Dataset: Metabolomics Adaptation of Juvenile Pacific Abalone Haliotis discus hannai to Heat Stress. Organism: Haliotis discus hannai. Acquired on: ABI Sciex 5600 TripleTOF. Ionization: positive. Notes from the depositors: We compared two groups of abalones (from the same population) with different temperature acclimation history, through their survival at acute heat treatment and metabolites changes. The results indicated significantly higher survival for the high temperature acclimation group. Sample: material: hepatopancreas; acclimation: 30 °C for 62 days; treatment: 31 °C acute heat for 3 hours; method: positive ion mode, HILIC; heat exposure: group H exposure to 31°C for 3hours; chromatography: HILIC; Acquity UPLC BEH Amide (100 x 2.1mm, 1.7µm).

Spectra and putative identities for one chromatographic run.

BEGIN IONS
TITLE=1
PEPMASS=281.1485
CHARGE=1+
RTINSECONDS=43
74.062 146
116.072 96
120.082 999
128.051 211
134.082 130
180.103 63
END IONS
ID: C14H21N2O4+; most likely C14H20N2O4 as [M+H]+. No structure assigned.
Structure candidates for C14H20N2O4 [M+H]+, most likely first: COC(=O)C(NC(=O)C(N)Cc1ccccc1)C(C)O (in silico): 0.21; not listed: 0.79
Annotated peaks: 180.103: C10H14NO2+; 134.082: C5H12NO3+; 128.051: C9H6N+; 120.082: C8H10N+; 116.072: C5H10NO2+

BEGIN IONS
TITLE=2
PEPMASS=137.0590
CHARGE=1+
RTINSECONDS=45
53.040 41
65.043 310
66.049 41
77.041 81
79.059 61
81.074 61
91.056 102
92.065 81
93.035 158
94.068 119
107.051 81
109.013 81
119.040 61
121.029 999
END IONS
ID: The ion is C8H9O2+. May be an in-source fragment.
Annotated peaks: 121.029: C7H5O2+ (CH4 lost); 107.051: C7H7O+ (CH2O lost); 93.035: C6H5O+ (C2H4O lost); 91.056: C7H7+ (CH2O2 lost); 53.040: C4H5+ (C4H4O2 lost)

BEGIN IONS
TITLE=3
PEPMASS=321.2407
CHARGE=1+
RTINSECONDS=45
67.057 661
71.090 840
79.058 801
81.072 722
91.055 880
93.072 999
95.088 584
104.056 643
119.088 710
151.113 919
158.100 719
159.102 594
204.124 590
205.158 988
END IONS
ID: The ion is C20H33O3+.
Annotated peaks: 159.102: C8H15O3+; 151.113: C10H15O+; 119.088: C9H11+; 95.088: C7H11+; 93.072: C7H9+; 91.055: C7H7+; 81.072: C6H9+

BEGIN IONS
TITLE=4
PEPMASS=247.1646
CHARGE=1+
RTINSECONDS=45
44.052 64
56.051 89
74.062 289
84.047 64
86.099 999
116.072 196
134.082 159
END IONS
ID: C11H23N2O4+; most likely C11H22N2O4 as [M+H]+. No structure assigned.
Structure candidates for C11H22N2O4 [M+H]+, most likely first: CCC(C)C(N)C(=O)NC(C(=O)OC)C(C)O (in silico): 0.10; not listed: 0.90
Annotated peaks: 134.082: C5H12NO3+; 116.072: C5H10NO2+; 86.099: C5H12N+; 56.051: C3H6N+

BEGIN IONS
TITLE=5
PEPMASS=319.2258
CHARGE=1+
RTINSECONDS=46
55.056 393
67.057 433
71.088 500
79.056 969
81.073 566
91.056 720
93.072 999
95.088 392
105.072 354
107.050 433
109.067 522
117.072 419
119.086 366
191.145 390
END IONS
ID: Level 3: related to FA 18:4, with +C2H2O (+42.0106 Da). Ion C20H31O3+, neutral C20H30O3. Treat the relationship as a lead only.
Annotated peaks: 191.145: C13H19O+; 119.086: C9H11+; 117.072: C9H9+; 109.067: C7H9O+; 107.050: C7H7O+; 105.072: C8H9+; 93.072: C7H9+; 91.056: C7H7+; 79.056: C6H7+

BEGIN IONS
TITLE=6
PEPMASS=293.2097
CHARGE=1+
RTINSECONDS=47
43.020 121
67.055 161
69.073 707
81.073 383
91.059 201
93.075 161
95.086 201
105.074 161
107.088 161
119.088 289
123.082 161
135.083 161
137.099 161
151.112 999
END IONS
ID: The ion is C18H29O3+.
Annotated peaks: 151.112: C10H15O+; 135.083: C9H11O+; 123.082: C8H11O+; 119.088: C9H11+; 107.088: C8H11+; 95.086: C7H11+; 67.055: C5H7+; 43.020: C2H3O+

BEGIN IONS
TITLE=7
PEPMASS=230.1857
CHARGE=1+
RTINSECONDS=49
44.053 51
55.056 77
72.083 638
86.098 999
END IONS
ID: C11H24N3O2+; most likely C11H23N3O2 as [M+H]+. No structure assigned.
Annotated peaks: 86.098: C5H12N+; 72.083: C4H10N+

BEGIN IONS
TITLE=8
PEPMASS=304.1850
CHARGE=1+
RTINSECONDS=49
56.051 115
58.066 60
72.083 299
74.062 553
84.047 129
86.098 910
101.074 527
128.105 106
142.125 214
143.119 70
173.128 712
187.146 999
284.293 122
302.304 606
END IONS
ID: C13H26N3O5+; most likely C13H25N3O5 as [M+H]+. No structure assigned.
Annotated peaks: 187.146: C9H19N2O2+; 173.128: C8H17N2O2+; 143.119: C7H15N2O+; 142.125: C8H16NO+; 86.098: C5H12N+; 72.083: C4H10N+; 58.066: C3H8N+; 56.051: C3H6N+

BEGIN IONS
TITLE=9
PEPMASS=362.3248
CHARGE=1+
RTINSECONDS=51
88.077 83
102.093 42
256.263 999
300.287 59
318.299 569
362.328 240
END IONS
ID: C20H44NO4+; most likely C20H43NO4 as [M+H]+. No structure assigned.
Structure candidates for C20H43NO4 [M+H]+, most likely first: CCCCCCCCCCCCN(CCO)CCOCCOCCO (in silico): 0.15; CCCCCCCCCCCCN(CCOCCO)CCOCCO: 0.06; not listed: 0.79
Annotated peaks: 362.328: C20H44NO4+ (precursor); 256.263: C16H34NO+; 102.093: C5H12NO+; 88.077: C4H10NO+

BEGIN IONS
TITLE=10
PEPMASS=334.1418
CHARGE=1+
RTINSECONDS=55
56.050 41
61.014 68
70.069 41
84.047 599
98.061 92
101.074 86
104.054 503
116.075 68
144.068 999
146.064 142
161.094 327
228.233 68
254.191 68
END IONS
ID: C13H24N3O5S+; most likely C13H23N3O5S as [M+H]+. No structure assigned.
Structure candidates for C13H23N3O5S [M+H]+, most likely first: COC(=O)C(CCC(N)=O)NC(=O)C(CCSC)NC(C)=O (in silico): 0.22; not listed: 0.78
Annotated peaks: 161.094: C6H13N2O3+; 146.064: C6H12NOS+; 104.054: C4H10NS+; 98.061: C5H8NO+; 56.050: C3H6N+

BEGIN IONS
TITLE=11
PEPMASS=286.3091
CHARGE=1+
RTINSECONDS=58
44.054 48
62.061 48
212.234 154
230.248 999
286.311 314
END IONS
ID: C18H40NO+; most likely C18H39NO as [M+H]+. No structure assigned.
Annotated peaks: 286.311: C18H40NO+ (precursor); 230.248: C14H32NO+ (C4H8 lost); 62.061: C2H8NO+

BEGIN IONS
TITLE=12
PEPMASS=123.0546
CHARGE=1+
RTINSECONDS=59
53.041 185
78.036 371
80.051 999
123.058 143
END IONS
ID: Nicotinamide, C6H6N2O, [M+H]+, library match (level 2). SMILES N=C(O)c1cccnc1.
Annotated peaks: 80.051: C5H6N+ (HNCO lost)

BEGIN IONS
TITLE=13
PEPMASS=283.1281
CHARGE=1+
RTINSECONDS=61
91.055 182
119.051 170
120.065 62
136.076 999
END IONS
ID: C13H19N2O5+; most likely C13H18N2O5 as [M+H]+. No structure assigned.
Structure candidates for C13H18N2O5 [M+H]+, most likely first: tyrosylthreonine, CC(O)C(NC(=O)C(N)Cc1ccc(O)cc1)C(=O)O: 0.48; not listed: 0.52
Annotated peaks: 136.076: C8H10NO+; 120.065: C4H10NO3+; 119.051: C8H7O+; 91.055: C7H7+

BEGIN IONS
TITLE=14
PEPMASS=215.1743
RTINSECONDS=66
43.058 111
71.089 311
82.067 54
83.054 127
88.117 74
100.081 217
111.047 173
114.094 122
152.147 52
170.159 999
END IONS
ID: Not annotated.

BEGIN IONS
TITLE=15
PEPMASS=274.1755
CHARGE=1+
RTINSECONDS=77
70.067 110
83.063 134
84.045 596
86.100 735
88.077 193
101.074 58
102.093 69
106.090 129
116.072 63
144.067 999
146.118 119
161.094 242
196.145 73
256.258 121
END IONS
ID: C12H24N3O4+; most likely C12H23N3O4 as [M+H]+. No structure assigned. Likely class: Carboxylic acids and derivatives.
Structure candidates for C12H23N3O4 [M+H]+, most likely first: COC(=O)C(CCC(N)=O)NC(=O)C(N)CC(C)C (in silico): 0.13; CCC(C)C(N)C(=O)NC(CCC(N)=O)C(=O)OC (in silico): 0.05; not listed: 0.82
Annotated peaks: 196.145: C10H18N3O+ (C2H6O3 lost); 161.094: C6H13N2O3+; 146.118: C7H16NO2+; 144.067: C6H10NO3+; 116.072: C5H10NO2+; 102.093: C5H12NO+; 88.077: C4H10NO+; 84.045: C4H6NO+; 70.067: C4H8N+

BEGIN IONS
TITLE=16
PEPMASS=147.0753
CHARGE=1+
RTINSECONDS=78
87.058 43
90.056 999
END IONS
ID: C5H11N2O3+; most likely C5H10N2O3 as [M+H]+. No structure assigned.
Structure candidates for C5H10N2O3 [M+H]+, most likely first: methyl 2-[(2-aminoacetyl)amino]acetate, COC(=O)CNC(=O)CN: 0.13; Glycyl-Alanine, CC(NC(=O)CN)C(=O)O: 0.06; not listed: 0.81
Annotated peaks: 90.056: C3H8NO2+ (C2H3NO lost)

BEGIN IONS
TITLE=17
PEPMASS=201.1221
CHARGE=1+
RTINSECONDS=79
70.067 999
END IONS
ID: The ion is C9H17N2O3+.
Annotated peaks: 70.067: C4H8N+

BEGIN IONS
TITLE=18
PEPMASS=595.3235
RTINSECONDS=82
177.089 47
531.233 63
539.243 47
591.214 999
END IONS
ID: No confident match or formula.

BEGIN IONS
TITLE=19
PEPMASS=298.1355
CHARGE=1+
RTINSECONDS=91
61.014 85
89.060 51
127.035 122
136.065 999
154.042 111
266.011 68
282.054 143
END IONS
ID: C11H21N3NaO5+; most likely C11H21N3O5 as [M+Na]+. No structure assigned. Another ion of the same compound would help confirm this.
Annotated peaks: 89.060: C4H9O2+

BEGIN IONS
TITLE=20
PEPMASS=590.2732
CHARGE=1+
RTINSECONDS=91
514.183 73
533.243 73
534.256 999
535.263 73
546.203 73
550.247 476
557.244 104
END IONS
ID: The ion is best explained as C28H35F3N7O4+.
Annotated peaks: 550.247: C25H31F3N7O4+ (C3H4 lost); 535.263: C26H34F3N6O3+ (C2HNO lost); 533.243: C27H32F3N4O4+ (CH3N3 lost)

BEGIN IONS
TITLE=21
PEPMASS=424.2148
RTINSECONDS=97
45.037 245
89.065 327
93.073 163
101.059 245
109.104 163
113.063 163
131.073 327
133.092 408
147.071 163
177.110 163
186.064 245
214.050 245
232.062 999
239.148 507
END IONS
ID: Unassigned.

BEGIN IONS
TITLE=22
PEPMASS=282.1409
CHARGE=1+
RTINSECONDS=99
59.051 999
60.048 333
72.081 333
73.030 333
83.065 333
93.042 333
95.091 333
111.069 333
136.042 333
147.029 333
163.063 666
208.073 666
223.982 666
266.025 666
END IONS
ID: C11H21N3NaO4+; most likely C11H21N3O4 as [M+Na]+. No structure assigned. Another ion of the same compound would help confirm this.
Annotated peaks: 136.042: C7H6NO2+; 93.042: C3H6N2Na+; 73.030: C3H5O2+; 72.081: C4H10N+; 59.051: C3H7O+

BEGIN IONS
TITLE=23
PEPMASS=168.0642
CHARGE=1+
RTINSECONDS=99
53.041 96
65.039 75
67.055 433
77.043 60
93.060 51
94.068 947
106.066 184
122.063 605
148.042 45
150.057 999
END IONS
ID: C8H10NO3+; most likely C8H9NO3 as [M+H]+. No structure assigned.
Structure candidates for C8H9NO3 [M+H]+, most likely first: Pyridoxal, Cc1ncc(CO)c(C=O)c1O: 0.14; not listed: 0.86
Annotated peaks: 150.057: C8H8NO2+ (H2O lost); 106.066: C7H8N+ (CH2O3 lost); 67.055: C5H7+; 65.039: C5H5+

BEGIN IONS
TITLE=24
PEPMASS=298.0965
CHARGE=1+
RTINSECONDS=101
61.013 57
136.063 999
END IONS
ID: Putatively 5'-methylthioadenosine (C11H15N5O3S, [M+H]+): n1(C2OC(CSC)C(O)C2O)cnc2c(N)ncnc21.
Annotated peaks: 136.063: C5H6N5+ protonated adenine

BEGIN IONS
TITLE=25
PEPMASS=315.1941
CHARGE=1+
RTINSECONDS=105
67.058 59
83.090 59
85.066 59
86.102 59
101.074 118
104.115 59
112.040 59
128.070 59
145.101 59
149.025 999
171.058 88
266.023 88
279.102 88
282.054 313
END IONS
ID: The ion is C20H27O3+. Another ion of the same compound would help confirm this.
Annotated peaks: 149.025: C8H5O3+; 145.101: C11H13+; 85.066: C5H9O+

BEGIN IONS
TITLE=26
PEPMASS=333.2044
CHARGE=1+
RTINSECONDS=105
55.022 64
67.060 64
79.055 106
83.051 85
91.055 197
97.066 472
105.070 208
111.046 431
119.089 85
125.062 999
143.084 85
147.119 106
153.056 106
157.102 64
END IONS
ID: C20H29O4+; most likely C20H28O4 as [M+H]+. No structure assigned.
Annotated peaks: 157.102: C12H13+; 153.056: C8H9O3+; 147.119: C11H15+; 125.062: C7H9O2+; 111.046: C6H7O2+; 105.070: C8H9+; 97.066: C6H9O+; 91.055: C7H7+; 83.051: C5H7O+; 79.055: C6H7+

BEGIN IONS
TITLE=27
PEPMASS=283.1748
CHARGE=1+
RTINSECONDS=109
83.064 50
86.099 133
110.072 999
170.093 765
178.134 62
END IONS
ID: The ion is C13H23N4O3+.
Annotated peaks: 178.134: C10H16N3+; 170.093: C7H12N3O2+; 110.072: C5H8N3+; 86.099: C5H12N+

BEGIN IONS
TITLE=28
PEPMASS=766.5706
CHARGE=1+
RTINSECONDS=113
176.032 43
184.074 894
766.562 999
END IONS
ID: Lipid: PC O-36:5 (C44H80NO7P, [M+H]+). Sum composition; the individual chains are not resolved.
Annotated peaks: 184.074: C5H15NO4P+; 176.032: C2H11NO6P+

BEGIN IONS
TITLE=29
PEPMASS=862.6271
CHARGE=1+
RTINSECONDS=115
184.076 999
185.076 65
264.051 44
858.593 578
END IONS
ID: Lipid: PC 42:6 (C50H88NO8P, [M+H]+). Sum composition; the individual chains are not resolved.

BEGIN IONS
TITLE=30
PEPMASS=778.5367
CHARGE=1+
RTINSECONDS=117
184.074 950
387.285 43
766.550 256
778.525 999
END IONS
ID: [M+H]+ of PC 36:6, C44H76NO8P (rule-based lipid annotation).
Annotated peaks: 184.074: C5H15NO4P+

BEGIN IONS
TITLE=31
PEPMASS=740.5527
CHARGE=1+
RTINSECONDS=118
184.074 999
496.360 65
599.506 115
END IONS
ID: ether phosphatidylcholine; PC O-34:4; C42H78NO7P; [M+H]+. Only the total of carbons and double bonds is known.
Annotated peaks: 496.360: C28H51NO4P+; 184.074: C5H15NO4P+

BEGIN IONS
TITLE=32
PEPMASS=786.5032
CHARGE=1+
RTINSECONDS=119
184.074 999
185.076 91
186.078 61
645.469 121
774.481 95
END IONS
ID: Formula only (level 4): ion C45H73NO8P+; adduct uncertain.
Annotated peaks: 645.469: C39H66O5P+; 184.074: C5H15NO4P+

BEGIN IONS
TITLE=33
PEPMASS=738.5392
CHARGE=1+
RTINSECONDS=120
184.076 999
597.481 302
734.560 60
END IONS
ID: Level 3: PC O-34:5 | C42H76NO7P | [M+H]+.
